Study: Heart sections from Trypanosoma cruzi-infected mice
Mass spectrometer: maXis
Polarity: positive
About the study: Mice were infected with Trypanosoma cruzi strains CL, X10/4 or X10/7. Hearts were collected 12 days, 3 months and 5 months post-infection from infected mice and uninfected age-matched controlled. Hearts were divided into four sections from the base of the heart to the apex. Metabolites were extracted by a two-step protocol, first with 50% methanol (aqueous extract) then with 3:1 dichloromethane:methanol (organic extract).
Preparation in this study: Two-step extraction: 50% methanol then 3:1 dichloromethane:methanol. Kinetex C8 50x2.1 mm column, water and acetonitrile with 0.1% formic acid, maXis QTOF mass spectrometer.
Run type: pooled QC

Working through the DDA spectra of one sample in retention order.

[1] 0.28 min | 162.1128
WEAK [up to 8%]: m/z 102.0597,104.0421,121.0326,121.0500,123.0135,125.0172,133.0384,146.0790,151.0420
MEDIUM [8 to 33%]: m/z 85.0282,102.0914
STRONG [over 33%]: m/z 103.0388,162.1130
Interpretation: Composition C7H16NO3+; not identified further. Estimated probability 1.00.
Assigned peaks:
  m/z 85.0282 C4H5O2+ (loss of C3H11NO)
  m/z 102.0914 C5H12NO+ (loss of C2H4O2)
  m/z 103.0388 C4H7O3+ (loss of C3H9N)
  m/z 162.1130 C7H16NO3+ (precursor)

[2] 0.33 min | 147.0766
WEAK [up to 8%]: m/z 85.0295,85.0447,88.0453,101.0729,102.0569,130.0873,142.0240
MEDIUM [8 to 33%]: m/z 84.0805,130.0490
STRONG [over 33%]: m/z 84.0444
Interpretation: Neutral formula C5H10N2O3 ([M+H]+); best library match Glutamine, SMILES N=C(O)CCC(N)C(=O)O. Compound class: Organic acids and derivatives / Carboxylic acids and derivatives.
Assigned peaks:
  m/z 84.0444 C4H6NO+ (loss of CH5NO2)
  m/z 85.0295 C4H5O2+ (loss of CH6N2O)
  m/z 130.0490 C5H8NO3+ (loss of NH3)

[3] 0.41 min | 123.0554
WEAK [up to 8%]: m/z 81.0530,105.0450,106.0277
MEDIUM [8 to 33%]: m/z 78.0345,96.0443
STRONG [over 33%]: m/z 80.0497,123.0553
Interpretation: [M+H]+ of C6H6N2O: Nicotinamide, NC(=O)c1cccnc1. Likely class: Pyridines and derivatives. Estimated probability 0.91.
Assigned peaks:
  m/z 78.0345 C5H4N+ (loss of CH3NO)
  m/z 80.0497 C5H6N+ (loss of HNCO)
  m/z 96.0443 C5H6NO+ (loss of HCN)
  m/z 123.0553 C6H7N2O+ (precursor)
Candidates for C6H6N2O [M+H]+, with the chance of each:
  91% Nicotinamide, NC(=O)c1cccnc1
  9% not listed

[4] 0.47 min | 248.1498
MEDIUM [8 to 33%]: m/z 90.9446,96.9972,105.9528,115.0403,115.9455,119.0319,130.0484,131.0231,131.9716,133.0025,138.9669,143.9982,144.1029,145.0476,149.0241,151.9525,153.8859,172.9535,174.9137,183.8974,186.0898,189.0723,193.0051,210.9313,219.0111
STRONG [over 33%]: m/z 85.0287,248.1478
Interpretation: acylcarnitine; CAR 4:0;O; C11H21NO5; [M+H]+. Only the carbons, unsaturation and extra oxygens of the chain are known.
Assigned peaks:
  m/z 85.0287 C4H5O2+
  m/z 144.1029 C7H14NO2+
  m/z 248.1478 C11H22NO5+ (precursor)

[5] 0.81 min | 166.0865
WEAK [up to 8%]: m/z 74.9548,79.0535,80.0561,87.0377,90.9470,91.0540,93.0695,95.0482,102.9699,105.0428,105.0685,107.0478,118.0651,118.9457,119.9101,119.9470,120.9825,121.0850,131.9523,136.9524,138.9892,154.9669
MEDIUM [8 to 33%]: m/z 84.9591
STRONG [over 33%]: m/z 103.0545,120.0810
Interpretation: [M+H]+ of Phenylalanine (C9H11NO2); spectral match. NC(Cc1ccccc1)C(=O)O. Compound class: Organic acids and derivatives / Carboxylic acids and derivatives.
Assigned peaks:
  m/z 79.0535 C6H7+ (piece *c1ccccc1)
  m/z 91.0540 C7H7+ benzyl/tropylium
  m/z 93.0695 C7H9+ (piece *Cc1ccccc1)
  m/z 95.0482 C6H7O+ (loss of C3H5NO)
  m/z 103.0545 C8H7+ (loss of CH5NO2)
  m/z 118.0651 C8H8N+ (loss of CH4O2)
  m/z 120.0810 C8H10N+ phenylalanine immonium

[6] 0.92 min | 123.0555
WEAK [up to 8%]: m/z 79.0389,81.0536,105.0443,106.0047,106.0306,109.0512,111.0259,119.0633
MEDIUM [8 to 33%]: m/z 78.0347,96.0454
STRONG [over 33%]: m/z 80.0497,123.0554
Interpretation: [M+H]+ of C6H6N2O: Nicotinamide, NC(=O)c1cccnc1. Likely class: Pyridines and derivatives. Estimated probability 0.91.
Assigned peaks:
  m/z 78.0347 C5H4N+ (loss of CH3NO)
  m/z 80.0497 C5H6N+ (loss of HNCO)
  m/z 96.0454 C5H6NO+ (loss of HCN)
  m/z 105.0443 C6H5N2+ (loss of H2O)
  m/z 123.0554 C6H7N2O+ (precursor)
Candidates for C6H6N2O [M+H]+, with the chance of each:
  91% Nicotinamide, NC(=O)c1cccnc1
  9% not listed

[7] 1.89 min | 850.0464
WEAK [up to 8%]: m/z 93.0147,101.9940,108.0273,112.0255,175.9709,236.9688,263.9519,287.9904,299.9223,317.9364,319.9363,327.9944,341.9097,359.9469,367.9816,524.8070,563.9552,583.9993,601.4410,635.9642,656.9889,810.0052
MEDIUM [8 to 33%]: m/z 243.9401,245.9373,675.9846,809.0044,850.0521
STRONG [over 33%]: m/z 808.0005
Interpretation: Unassigned.

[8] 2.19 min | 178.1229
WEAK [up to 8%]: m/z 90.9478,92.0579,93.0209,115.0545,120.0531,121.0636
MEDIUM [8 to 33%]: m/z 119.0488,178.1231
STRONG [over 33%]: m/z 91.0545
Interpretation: Composition C11H16NO+; not identified further. Estimated probability 0.99.
Assigned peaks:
  m/z 91.0545 C7H7+ (loss of C4H9NO)
  m/z 119.0488 C8H7O+ (loss of C3H9N)
  m/z 178.1231 C11H16NO+ (precursor)
Candidates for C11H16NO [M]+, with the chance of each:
  38% (2-formylphenyl)methyl-trimethylazanium, C[N+](C)(C)Cc1ccccc1C=O
  25% (4-formylphenyl)methyl-trimethylazanium, C[N+](C)(C)Cc1ccc(C=O)cc1
  5% trimethyl-(2-oxo-1-phenylethyl)azanium, C[N+](C)(C)C(C=O)c1ccccc1
  5% trimethyl(phenacyl)azanium, C[N+](C)(C)CC(=O)c1ccccc1
  27% not listed

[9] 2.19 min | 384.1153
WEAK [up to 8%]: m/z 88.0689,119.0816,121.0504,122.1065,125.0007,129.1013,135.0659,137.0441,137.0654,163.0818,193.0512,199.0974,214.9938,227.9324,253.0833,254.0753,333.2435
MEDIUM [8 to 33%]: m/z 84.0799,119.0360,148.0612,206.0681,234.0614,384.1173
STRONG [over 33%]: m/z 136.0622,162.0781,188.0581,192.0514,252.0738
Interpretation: C14H17N5O8, [M+H]+: S-N6-succinyladenosine or an isomer (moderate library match). O=C(O)CC(Nc1ncnc2c1ncn2C1OC(CO)C(O)C1O)C(=O)O. Belongs to Nucleosides, nucleotides, and analogues > Purine nucleosides.
Assigned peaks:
  m/z 119.0360 C5H3N4+
  m/z 136.0622 C5H6N5+
  m/z 162.0781 C7H8N5+
  m/z 188.0581 C10H8N2O2+•
  m/z 192.0514 C7H6N5O2+
  m/z 206.0681 C8H8N5O2+
  m/z 252.0738 C9H10N5O4+
  m/z 384.1173 C14H18N5O8+ (precursor)

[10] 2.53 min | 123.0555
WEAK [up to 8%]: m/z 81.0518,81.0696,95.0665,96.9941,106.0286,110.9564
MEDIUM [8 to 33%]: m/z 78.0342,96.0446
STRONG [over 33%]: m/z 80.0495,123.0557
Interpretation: Composition C6H7N2O+; not identified further. Likely class: Pyridines and derivatives. Estimated probability 1.00.
Assigned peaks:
  m/z 78.0342 C5H4N+ (loss of CH3NO)
  m/z 80.0495 C5H6N+ (loss of HNCO)
  m/z 96.0446 C5H6NO+ (loss of HCN)
  m/z 123.0557 C6H7N2O+ (precursor)

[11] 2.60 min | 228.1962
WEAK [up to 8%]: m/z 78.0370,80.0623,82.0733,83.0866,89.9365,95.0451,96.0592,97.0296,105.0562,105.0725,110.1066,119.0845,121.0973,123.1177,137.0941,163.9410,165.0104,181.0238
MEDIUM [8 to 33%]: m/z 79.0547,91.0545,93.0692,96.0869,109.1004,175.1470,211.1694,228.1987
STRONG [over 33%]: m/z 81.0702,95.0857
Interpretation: Composition C13H26NO2+; not identified further. Estimated probability 0.98.
Assigned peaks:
  m/z 79.0547 C6H7+
  m/z 81.0702 C6H9+
  m/z 91.0545 C7H7+
  m/z 93.0692 C7H9+
  m/z 95.0857 C7H11+
  m/z 109.1004 C8H13+
  m/z 123.1177 C9H15+
  m/z 211.1694 C13H23O2+ (loss of NH3)
  m/z 228.1987 C13H26NO2+ (precursor)

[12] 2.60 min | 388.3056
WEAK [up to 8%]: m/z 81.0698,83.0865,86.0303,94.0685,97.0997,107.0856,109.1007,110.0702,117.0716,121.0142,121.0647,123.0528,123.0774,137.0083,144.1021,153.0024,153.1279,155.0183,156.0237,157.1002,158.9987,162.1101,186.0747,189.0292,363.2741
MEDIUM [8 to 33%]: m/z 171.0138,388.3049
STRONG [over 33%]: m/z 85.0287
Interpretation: Lipid: CAR 14:0;O (C21H41NO5, [M+H]+).
Assigned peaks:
  m/z 85.0287 C4H5O2+
  m/z 388.3049 C21H42NO5+ (precursor)
